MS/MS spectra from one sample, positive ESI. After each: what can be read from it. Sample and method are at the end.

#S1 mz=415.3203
81.070	30	C6H9+
95.086	26	C7H11+
97.102	16	C7H13+
107.086	18	C8H11+
109.102	31	C8H13+
121.101	19
123.117	18	C9H15+
135.117	17	C10H15+
233.154	100	C15H21O2+
415.319	15	C27H43O3+ precursor
Annotation?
Composition C27H43O3+; not identified further. Eluted at 669 s.

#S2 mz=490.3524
273.185	6	C18H25O2+
287.200	9	C19H27O2+
325.252	100	C23H33O+
327.231	6	C22H31O2+
343.263	13	C23H35O2+
355.263	9	C24H35O2+
371.258	10	C24H35O3+
399.325	12	C27H43O2+ (loss of C2H5NO3)
409.310	18	C28H41O2+ (loss of CH7NO3)
427.320	78	C28H43O3+ (loss of CH5NO2)
Annotation?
Composition C29H48NO5+; not identified further. Eluted at 655 s.

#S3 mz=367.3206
81.071	60	C6H9+
83.086	31	C6H11+
95.086	84	C7H11+
97.102	29	C7H13+
107.086	28	C8H11+
109.102	66	C8H13+
121.102	41
123.117	38	C9H15+
135.117	40	C10H15+
349.310	100	C23H41O2+ (loss of H2O)
Best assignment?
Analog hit: FA 20:2 | [M+H]+ | delta +58.0419 | +C3H6O. 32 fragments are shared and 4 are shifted. Formula C23H42O3, [M+H]+. The formula is firmer than the structure. Eluted at 668 s.

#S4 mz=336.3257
81.070	97	C6H9+
83.086	62	C6H11+
95.086	100	C7H11+
97.102	51	C7H13+
109.102	71	C8H13+
121.101	31
123.117	36	C9H15+
301.289	42	C22H37+ (loss of H2O + NH3)
319.299	78	C22H39O+ (loss of NH3)
336.327	30	C22H42NO+ precursor
Identity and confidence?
Ion C22H42NO+, likely [M+H]+ of C22H41NO; structure open. Eluted at 707 s.

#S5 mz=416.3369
81.070	75	C6H9+
95.086	100	C7H11+
109.102	74	C8H13+
121.101	42
123.117	49	C9H15+
331.263	59	C22H35O2+ (loss of CH11NO3)
335.294	48	C22H39O2+ (loss of CH7NO3)
349.274	96	C22H37O3+ (loss of CH9NO2)
363.289	67	C23H39O3+ (loss of 2 H2O + NH3)
381.299	46
What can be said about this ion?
Ion C23H46NO5+, likely [M+NH4]+ of C23H42O5; structure open. Eluted at 646 s.

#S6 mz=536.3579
165.055	43	C9H9O3+
193.122	100	C12H17O2+
207.138	40	C13H19O2+
221.117	93	C13H17O3+
237.112	44	C13H17O4+
239.128	53	C13H19O4+
267.195	46	C16H27O3+
295.190	57	C17H27O4+
445.259	37
501.321	59	C30H45O6+ (loss of H2O + NH3)
Best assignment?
Composition C30H50NO7+; not identified further. Eluted at 655 s.

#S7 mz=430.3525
81.070	69	C6H9+
83.086	49	C6H11+
95.086	100	C7H11+
97.102	36	C7H13+
107.086	33	C8H11+
109.102	78	C8H13+
121.101	41
123.117	55	C9H15+
135.117	32	C10H15+
137.132	32	C10H17+
Annotation?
Ion C24H48NO5+, likely [M+NH4]+ of C24H44O5; structure open. Eluted at 660 s.

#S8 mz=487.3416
81.071	55	C6H9+
95.086	77	C7H11+
107.086	45	C8H11+
109.102	74	C8H13+
121.101	39
133.101	33
135.117	31	C10H15+
137.096	47	C9H13O+
385.274	54	C25H37O3+
441.336	100	C29H45O3+ (loss of CH2O2)
What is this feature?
Composition C30H47O5+; not identified further. Eluted at 658 s.

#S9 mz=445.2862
95.050	10
235.052	100	C12H12O3P+
305.130	67	C17H22O3P+
375.208	67	C22H32O3P+ (loss of C5H10)
What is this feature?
Ion C27H42O3P+, likely [M+H]+ of C27H41O3P; structure open. Eluted at 707 s.

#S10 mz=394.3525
85.102	14	C6H13+
89.060	100
107.071	6	C4H11O3+
133.086	41
151.096	6	C6H15O4+
177.112	9
195.123	44	C8H19O5+
377.217	5
377.326	31	C21H45O5+ (loss of NH3)
What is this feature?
Ion C21H48NO5+, likely [M+NH4]+ of C21H44O5; structure open. Eluted at 666 s.
Possible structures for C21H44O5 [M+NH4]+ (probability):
- 2-[2-[2-(2-tridecoxyethoxy)ethoxy]ethoxy]ethanol, CCCCCCCCCCCCCOCCOCCOCCOCCO, p=0.13
- 2-[2-[2-(2-tridecan-7-yloxyethoxy)ethoxy]ethoxy]ethanol, CCCCCCC(CCCCCC)OCCOCCOCCOCCO, p=0.06
- CCCCCCCCCCCC(C)OCCOCCOCCOCCO (in silico), p=0.04
- none of these, p=0.77

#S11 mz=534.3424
153.055	6	C8H9O3+
181.049	7	C9H9O4+
191.107	5	C12H15O2+
207.138	4	C13H19O2+
209.117	84	C12H17O3+
237.112	100	C13H17O4+
265.180	6	C16H25O3+
293.174	25	C17H25O4+
461.253	24	C26H37O7+ (loss of C4H11N)
517.316	31	C30H45O7+ (loss of NH3)
Annotation?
Ion C30H48NO7+, likely [M+NH4]+ of C30H44O7; structure open. Eluted at 663 s.

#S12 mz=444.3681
81.071	80	C6H9+
83.086	54	C6H11+
93.070	35	C7H9+
95.086	100	C7H11+
97.102	42	C7H13+
107.086	43	C8H11+
109.102	86	C8H13+
121.102	43
123.117	64	C9H15+
135.117	37	C10H15+
Annotation?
Ion C25H50NO5+, likely [M+NH4]+ of C25H46O5; structure open. Eluted at 668 s.

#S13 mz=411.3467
81.070	57	C6H9+
83.086	52	C6H11+
95.086	77	C7H11+
97.102	50	C7H13+
107.086	35	C8H11+
109.102	61	C8H13+
121.101	42
123.117	46	C9H15+
135.117	33	C10H15+
375.326	100	C25H43O2+ (loss of 2 H2O)
What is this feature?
Ion C25H47O4+, likely [M+H]+ of C25H46O4; structure open. Eluted at 666 s.

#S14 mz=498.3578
107.050	100	C7H7O+
163.112	54	C11H15O+
191.106	21	C12H15O2+
219.174	38	C15H23O+
229.086	20	C14H13O3+
247.169	42	C16H23O2+
285.148	52	C18H21O3+
341.211	17	C22H29O3+
369.205	14
481.331	12	C31H45O4+ (loss of NH3)
Best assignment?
Composition C31H48NO4+; not identified further. Eluted at 686 s.

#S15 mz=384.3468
81.070	21	C6H9+
83.086	31	C6H11+
95.086	25	C7H11+
97.102	32	C7H13+
111.117	15	C8H15+
121.101	15
135.117	19	C10H15+
303.304	23	C22H39+ (loss of CH7NO3)
321.315	33	C22H41O+ (loss of CH5NO2)
338.342	100	C22H44NO+ (loss of CH2O2)
Best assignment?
Ion C23H46NO3+, likely [M+H]+ of C23H45NO3; structure open. Eluted at 688 s.
Possible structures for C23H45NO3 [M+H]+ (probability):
- 23-amino-23-oxotricosanoic acid, NC(=O)CCCCCCCCCCCCCCCCCCCCCC(=O)O, p=0.14
- none of these, p=0.86

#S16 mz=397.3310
81.070	29	C6H9+
83.086	25	C6H11+
95.086	44	C7H11+
97.102	22	C7H13+
109.102	34	C8H13+
121.101	22
133.065	28
135.117	20	C10H15+
333.315	20
361.310	100	C24H41O2+ (loss of 2 H2O)
Identity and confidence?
Level 3: related to FA 20:2, with +C4H8O2 (+88.0524 Da). (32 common, 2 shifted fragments) Formula C24H44O4, [M+H]+. Treat the relationship as a lead only. Eluted at 664 s.

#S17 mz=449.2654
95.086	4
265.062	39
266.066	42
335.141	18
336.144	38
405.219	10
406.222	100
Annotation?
Unassigned. Eluted at 668 s.

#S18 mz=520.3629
153.091	52	C9H13O2+
209.118	28	C12H17O3+
209.154	100	C13H21O2+
210.121	34
210.157	72
211.123	23
237.112	25	C13H17O4+
238.115	30
239.118	26
327.195	23
Identity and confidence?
Ion C30H50NO6+, likely [M+NH4]+ of C30H46O6; structure open. Eluted at 662 s.

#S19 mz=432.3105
95.085	12	C7H11+
98.096	12	C6H12N+
109.100	18
121.101	14
147.081	12	C10H11O+
151.112	11	C10H15O+
179.143	11	C12H19O+
396.290	18	C26H38NO2+ (loss of 2 H2O)
414.300	100	C26H40NO3+ (loss of H2O)
432.311	67	C26H42NO4+ precursor
Which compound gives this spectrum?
Composition C26H42NO4+; not identified further. Eluted at 670 s.

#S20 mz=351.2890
81.070	24	C6H9+
83.086	14	C6H11+
93.070	14	C7H9+
95.086	28	C7H11+
97.102	14	C7H13+
107.086	16	C8H11+
109.102	25	C8H13+
121.101	15
305.284	52	C21H37O+ (loss of CH2O2)
333.279	100	C22H37O2+ (loss of H2O)
Which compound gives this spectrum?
Composition C22H39O3+; not identified further. Eluted at 650 s.

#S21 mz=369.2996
81.070	16	C6H9+
95.086	20	C7H11+
107.086	12	C8H11+
109.101	13	C8H13+
121.101	16
135.117	14	C10H15+
149.132	12	C11H17+
305.283	15
333.279	100	C22H37O2+ (loss of 2 H2O)
351.289	13	C22H39O3+ (loss of H2O)
What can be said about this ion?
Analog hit: FA 18:2 | [M+H]+ | delta +88.0524 | +C4H8O2. 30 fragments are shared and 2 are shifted. Ion C22H41O4+, neutral C22H40O4. The formula is firmer than the structure. Eluted at 643 s.

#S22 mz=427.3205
81.070	54	C6H9+
83.086	31	C6H11+
95.086	75	C7H11+
97.102	31	C7H13+
107.086	34	C8H11+
109.102	57	C8H13+
121.101	33
123.117	38	C9H15+
325.252	100	C23H33O+
373.309	47
What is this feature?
Composition C28H43O3+; not identified further. Eluted at 656 s.

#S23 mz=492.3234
265.062	58	C13H14O4P+
335.140	54	C18H24O4P+
405.219	100	C23H34O4P+ (loss of C5H13N)
475.297	24	C28H44O4P+ (loss of NH3)
Which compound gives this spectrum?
Ion formula probably C28H47NO4P+. This ion alone may not settle the call. Eluted at 710 s.

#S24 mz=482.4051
81.071	6	C6H9+
85.102	16	C6H13+
89.060	100
95.086	6	C7H11+
97.102	6	C7H13+
133.086	56
177.112	13
271.263	5
283.175	16	C12H27O7+
465.378	16
What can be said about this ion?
Ion C25H56NO7+, likely [M+NH4]+ of C25H52O7; structure open. Class: Organooxygen compounds. Eluted at 665 s.
Possible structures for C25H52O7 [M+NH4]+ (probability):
- CCCCCCCCCCCCCOCCOCCOCCOCCOCCOCCO, p=0.30
- CC(C)CCCCCCCCCCOCCOCCOCCOCCOCCOCCO, p=0.09
- none of these, p=0.61

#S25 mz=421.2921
95.086	14	C7H11+
129.018	49	C5H5O4+
130.022	17
149.023	43
157.013	28
185.081	23	C9H13O4+
186.084	18
361.271	13	C21H38NaO3+ (loss of C2H4O2)
403.320	17
421.292	100	C23H42NaO5+ precursor
Best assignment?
Ion C23H42NaO5+, likely [M+Na]+ of C23H42O5; structure open. This ion alone may not settle the call. Eluted at 647 s.

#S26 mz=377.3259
81.070	43	C6H9+
89.060	100
95.086	70	C7H11+
107.086	33	C8H11+
109.102	62	C8H13+
121.101	33
123.081	30	C8H11O+
123.117	34	C9H15+
133.086	32
359.295	47
Annotation?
Ion C21H45O5+, likely [M+H]+ of C21H44O5; structure open. Eluted at 667 s.
Possible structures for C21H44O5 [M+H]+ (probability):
- 2-[2-[2-(2-tridecoxyethoxy)ethoxy]ethoxy]ethanol, CCCCCCCCCCCCCOCCOCCOCCOCCO, p=0.10
- none of these, p=0.90

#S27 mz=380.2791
149.060	6	C9H9O2+
205.122	16	C13H17O2+
233.117	10
251.128	100	C14H19O4+
307.190	30	C18H27O4+ (loss of C4H11N)
Annotation?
Ion C22H38NO4+, likely [M+NH4]+ of C22H34O4; structure open. Eluted at 642 s.

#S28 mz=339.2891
81.070	70	C6H9+
83.086	36	C6H11+
95.086	98	C7H11+
109.102	100	C8H13+
121.101	43
123.117	65	C9H15+
135.117	40	C10H15+
149.132	38	C11H17+
151.148	37	C11H19+
321.278	92	C21H37O2+ (loss of H2O)
What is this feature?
Composition C21H39O3+; not identified further. Eluted at 645 s.

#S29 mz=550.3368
83.086	8	C6H11+
137.096	25	C9H13O+
165.091	83	C10H13O2+
179.107	18	C11H15O2+
207.102	100	C12H15O3+
207.136	11
225.112	16	C12H17O4+
422.841	15
431.243	88	C25H35O6+
532.915	13
Best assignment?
Ion C30H48NO8+, likely [M+NH4]+ of C30H44O8; structure open. Eluted at 647 s.

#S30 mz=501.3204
81.071	12	C6H9+
91.055	33	C7H7+
95.086	14	C7H11+
109.101	15	C8H13+
121.102	22
181.050	14	C9H9O4+
209.117	46	C12H17O3+
237.112	100	C13H17O4+
293.175	33	C17H25O4+
501.317	42	C30H45O6+ precursor
Annotation?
Composition C30H45O6+; not identified further. Eluted at 659 s.

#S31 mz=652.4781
95.086	15	C7H11+
111.081	27	C7H11O+
119.086	17	C9H11+
142.086	15	C7H12NO2+
147.117	22	C11H15+
156.102	100	C8H14NO2+
175.111	14	C12H15O+
598.447	25	C37H60NO5+ (loss of 3 H2O)
616.457	18	C37H62NO6+ (loss of 2 H2O)
634.469	21	C37H64NO7+ (loss of H2O)
Annotation?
Composition C37H66NO8+; not identified further. Eluted at 688 s.

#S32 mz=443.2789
81.071	15	C6H9+
95.086	19	C7H11+
109.101	14	C8H13+
121.101	14
147.080	20	C10H11O+
167.070	37	C9H11O3+
295.133	13
313.143	52	C19H21O4+
369.206	100	C23H29O4+ (loss of C4H10O)
387.217	45	C23H31O5+ (loss of C4H8)
Which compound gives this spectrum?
Ion formula probably C27H39O5+. Eluted at 645 s.

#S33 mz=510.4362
81.071	5	C6H9+
83.086	6	C6H11+
85.102	18	C6H13+
89.060	100
97.102	8	C7H13+
133.086	62
177.112	17
283.175	18	C12H27O7+
299.295	6
493.411	19	C27H57O7+ (loss of NH3)
What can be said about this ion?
Ion C27H60NO7+, likely [M+NH4]+ of C27H56O7; structure open. Eluted at 693 s.
Possible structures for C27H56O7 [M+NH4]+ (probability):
- CCCCCCCCCCCCCCCOCCOCCOCCOCCOCCOCCO, p=0.50
- none of these, p=0.50

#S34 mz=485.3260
81.070	34	C6H9+
95.086	51	C7H11+
109.102	46	C8H13+
137.096	41	C9H13O+
149.096	37	C10H13O+
355.190	27	C22H27O4+
373.201	32	C22H29O5+
425.304	100	C28H41O3+ (loss of C2H4O2)
429.264	41	C26H37O5+ (loss of C4H8)
485.323	40	C30H45O5+ precursor
What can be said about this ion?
Composition C30H45O5+; not identified further. Eluted at 673 s.

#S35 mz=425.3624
81.071	68	C6H9+
83.086	37	C6H11+
95.086	67	C7H11+
97.102	34	C7H13+
107.086	35	C8H11+
109.101	55	C8H13+
121.101	42
123.117	54	C9H15+
135.117	33	C10H15+
389.342	100	C26H45O2+ (loss of 2 H2O)
Annotation?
Composition C26H49O4+; not identified further. May be an in-source fragment. Eluted at 682 s.

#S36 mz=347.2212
123.081	37	C8H11O+
137.096	15	C9H13O+
151.112	16	C10H15O+
165.127	25	C11H17O+
175.112	30	C12H15O+
193.122	100	C12H17O2+
229.159	18	C16H21O+
271.169	15	C18H23O2+ (loss of C3H8O2)
289.180	56	C18H25O3+ (loss of C3H6O)
347.221	91	C21H31O4+ precursor
What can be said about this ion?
Composition C21H31O4+; not identified further. Eluted at 647 s.

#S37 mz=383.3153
81.070	41	C6H9+
83.086	35	C6H11+
95.086	52	C7H11+
97.102	35	C7H13+
109.102	47	C8H13+
121.101	33
123.117	30	C9H15+
135.117	31	C10H15+
347.294	100	C23H39O2+ (loss of 2 H2O)
365.305	43	C23H41O3+ (loss of H2O)
What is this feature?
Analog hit: Acaranoic acid | CCCCCCCCCCC1CC(C(=O)O)C(C)C(=O)O1 | [M+H]+ | delta +84.0939 | +C6H12. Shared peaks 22, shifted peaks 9. That gives C23H42O4 ([M+H]+). The formula is firmer than the structure. Eluted at 648 s.

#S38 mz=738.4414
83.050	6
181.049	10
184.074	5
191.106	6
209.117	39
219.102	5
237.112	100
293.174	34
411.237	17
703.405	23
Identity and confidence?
Unassigned. Eluted at 643 s.

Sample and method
Source given for the study: environmental samples
MS platform: Q Exactive
Sample metadata: treatment: xenobiotic mix spike; dose: 100 ng; setting: coastal seawater pier; time: 20 h; material: seawater extracted on PPL resin; storage ph: 7
Data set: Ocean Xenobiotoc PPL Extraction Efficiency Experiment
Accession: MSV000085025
